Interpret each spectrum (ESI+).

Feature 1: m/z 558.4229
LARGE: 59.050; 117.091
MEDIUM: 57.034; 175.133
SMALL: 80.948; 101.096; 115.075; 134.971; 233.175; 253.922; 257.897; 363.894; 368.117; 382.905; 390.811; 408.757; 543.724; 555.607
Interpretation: C27H56O10, seen as [M+NH4]+; assigned to PPG (9), CC(O)COC(C)COC(C)COC(C)COC(C)COC(C)COC(C)COC(C)COC(C)CO. Class: Organooxygen compounds. Confidence 0.95. Retention 296 s.
Assigned peaks: 57.034 = C3H5O+ | 59.050 = C3H7O+ | 117.091 = C6H13O2+ | 175.133 = C9H19O3+
Ranked candidates for C27H56O10 [M+NH4]+: PPG (9), CC(O)COC(C)COC(C)COC(C)COC(C)COC(C)COC(C)COC(C)COC(C)CO (95%) | not listed (5%)

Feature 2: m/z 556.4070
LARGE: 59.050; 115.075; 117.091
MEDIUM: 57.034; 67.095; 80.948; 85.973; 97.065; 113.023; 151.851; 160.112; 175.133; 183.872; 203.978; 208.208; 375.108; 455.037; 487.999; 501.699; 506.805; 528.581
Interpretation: C27H58NO10+; most likely C27H54O10 as [M+NH4]+. No structure assigned. Confidence 0.92. Retention 308 s.
Assigned peaks: 57.034 = C3H5O+ | 59.050 = C3H7O+ | 97.065 = C6H9O+ | 113.023 = C5H5O3+ | 115.075 = C6H11O2+ | 117.091 = C6H13O2+ | 160.112 = C11H14N+ | 175.133 = C9H19O3+
Ranked candidates for C27H54O10 [M+NH4]+: CC(O)COC(C)COC(C)COC(C)COC(C)COC(C)COC(C)COC(C)COCC1CO1 (in silico) (11%) | CC(CO)OCC(C)OCC(C)OCC(C)OCC(C)OCC(C)OCC(C)OCC(C)OCC1CO1 (in silico) (3%) | not listed (86%)

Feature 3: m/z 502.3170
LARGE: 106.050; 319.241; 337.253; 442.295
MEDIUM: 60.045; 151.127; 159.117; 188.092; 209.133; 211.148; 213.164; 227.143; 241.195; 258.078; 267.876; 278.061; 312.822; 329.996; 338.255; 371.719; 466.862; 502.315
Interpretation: C29H44NO6+; most likely C29H47NO8 as [M+H-2H2O]+. No structure assigned. Confidence 0.93. Retention 291 s.
Assigned peaks: 60.045 = C2H6NO+ | 106.050 = C3H8NO3+ | 159.117 = C12H15+ | 188.092 = C8H14NO4+ | 209.133 = C16H17+ | 211.148 = C16H19+ | 213.164 = C16H21+ | 227.143 = C16H19O+ | 241.195 = C18H25+ | 319.241 = C24H31+ loss of C5H13NO6 | 337.253 = C24H33O+ loss of C5H11NO5 | 442.295 = C27H40NO4+ loss of C2H4O2 | 502.315 = precursor
Ranked candidates for C29H47NO8 [M+H-2H2O]+: CC(=O)OC1CCC2(C)C(C1)CC(O)C1C2CC(O)C2(C)C(C(C)CCC(=O)NC(CO)C(=O)O)CCC12 (in silico) (14%) | CC(=O)OC1CC2CC(O)CCC2(C)C2CC(O)C3(C)C(C(C)CCC(=O)NC(CO)C(=O)O)CCC3C12 (in silico) (7%) | CC(=O)OC1CC2C(C(O)CC3CC(O)CCC32C)C2CCC(C(C)CCC(=O)NC(CO)C(=O)O)C12C (in silico) (3%) | not listed (76%)

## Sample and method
Mass spectrometer: Q Exactive
Material: cholic acid conjugated with Ser
Run type: standard
Method: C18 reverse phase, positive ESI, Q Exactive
Data set: ONR Primary Bile acids
MassIVE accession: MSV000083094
